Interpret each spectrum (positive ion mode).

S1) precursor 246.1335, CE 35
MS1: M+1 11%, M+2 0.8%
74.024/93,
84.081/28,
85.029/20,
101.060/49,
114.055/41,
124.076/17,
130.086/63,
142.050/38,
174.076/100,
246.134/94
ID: Ion C11H20NO5+, likely [M+H]+ of C11H19NO5; structure open. Class: Carboxylic acids and derivatives. RT = 125 s.
Peak assignments: 246.134 C11H20NO5+ precursor; 174.076 C7H12NO4+; 142.050 C6H8NO3+; 130.086 C6H12NO2+; 124.076 C7H10NO+; 114.055 C5H8NO2+; 101.060 C5H9O2+; 85.029 C4H5O2+; 84.081 C5H10N+; 74.024 C2H4NO2+

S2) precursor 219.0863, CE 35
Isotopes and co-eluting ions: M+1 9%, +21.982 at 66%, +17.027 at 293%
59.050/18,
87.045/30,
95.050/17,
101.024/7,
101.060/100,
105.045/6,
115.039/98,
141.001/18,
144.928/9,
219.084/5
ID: Composition C9H15O6+; not identified further. RT = 127 s.
Peak assignments: 115.039 C5H7O3+; 101.060 C5H9O2+; 101.024 C4H5O3+; 95.050 C6H7O+; 87.045 C4H7O2+; 59.050 C3H7O+

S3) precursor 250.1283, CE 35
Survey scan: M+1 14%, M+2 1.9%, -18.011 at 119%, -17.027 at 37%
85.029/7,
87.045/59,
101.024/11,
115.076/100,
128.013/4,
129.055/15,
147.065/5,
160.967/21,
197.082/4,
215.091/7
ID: Composition C10H20NO6+; not identified further. RT = 108 s.
Peak assignments: 215.091 C10H15O5+; 197.082 C10H13O4+; 147.065 C6H11O4+; 129.055 C6H9O3+; 115.076 C6H11O2+; 101.024 C4H5O3+; 87.045 C4H7O2+; 85.029 C4H5O2+

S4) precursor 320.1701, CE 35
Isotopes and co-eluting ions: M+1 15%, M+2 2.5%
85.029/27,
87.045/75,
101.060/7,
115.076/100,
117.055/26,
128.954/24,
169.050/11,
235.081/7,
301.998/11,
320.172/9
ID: Composition C14H26NO7+; not identified further. RT = 111 s.
Peak assignments: 320.172 C14H26NO7+ precursor; 169.050 C8H9O4+; 117.055 C5H9O3+; 115.076 C6H11O2+; 101.060 C5H9O2+; 87.045 C4H7O2+; 85.029 C4H5O2+

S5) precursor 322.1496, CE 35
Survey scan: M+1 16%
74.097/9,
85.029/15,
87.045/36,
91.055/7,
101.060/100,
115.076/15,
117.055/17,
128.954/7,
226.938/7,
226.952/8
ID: Tentative composition C13H24NO8+. RT = 105 s.
Peak assignments: 117.055 C5H9O3+; 115.076 C6H11O2+; 101.060 C5H9O2+; 91.055 C7H7+; 87.045 C4H7O2+; 85.029 C4H5O2+

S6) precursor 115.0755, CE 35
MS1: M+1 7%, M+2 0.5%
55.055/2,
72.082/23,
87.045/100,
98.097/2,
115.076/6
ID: Composition C6H11O2+; not identified further. RT = 111 s.
Peak assignments: 115.076 C6H11O2+ precursor; 87.045 C4H7O2+
Structure candidates for C6H10O2 [M+H]+, most likely first: Ethyl crotonate, CC=CC(=O)OCC 20%; Ethyl methacrylate, C=C(C)C(=O)OCC 5%; not listed 75%

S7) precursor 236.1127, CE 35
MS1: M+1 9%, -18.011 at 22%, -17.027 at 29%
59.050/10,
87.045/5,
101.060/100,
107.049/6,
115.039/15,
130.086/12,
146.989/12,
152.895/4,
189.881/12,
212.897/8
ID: Composition C9H18NO6+; not identified further. RT = 123 s.
Peak assignments: 130.086 C6H12NO2+; 115.039 C5H7O3+; 107.049 C7H7O+; 101.060 C5H9O2+; 87.045 C4H7O2+; 59.050 C3H7O+

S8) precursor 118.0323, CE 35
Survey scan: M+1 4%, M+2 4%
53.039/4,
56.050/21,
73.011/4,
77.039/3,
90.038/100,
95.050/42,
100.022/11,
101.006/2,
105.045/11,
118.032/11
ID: Ion C4H8NOS+, likely [M+H]+ of C4H7NOS; structure open. Class: Carboxylic acids and derivatives. RT = 139 s.
Peak assignments: 118.032 C4H8NOS+ precursor; 100.022 C4H6NS+; 90.038 C3H8NS+; 56.050 C3H6N+; 53.039 C4H5+
Structure candidates, most likely first: homocysteine thiolactone, NC1CCSC1=O as [M+H]+ 22%; Homocysteine, NC(CCS)C(=O)O as [M+H-H2O]+ 4%; not listed 74%

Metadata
Mass spectrometer: Q Exactive
Study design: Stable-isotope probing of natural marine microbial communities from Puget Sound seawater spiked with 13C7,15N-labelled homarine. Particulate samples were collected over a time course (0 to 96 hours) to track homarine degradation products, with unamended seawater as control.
Method: HILIC positive mode DDA
Run type: standard
Material: standard mix of compounds in water
Sample: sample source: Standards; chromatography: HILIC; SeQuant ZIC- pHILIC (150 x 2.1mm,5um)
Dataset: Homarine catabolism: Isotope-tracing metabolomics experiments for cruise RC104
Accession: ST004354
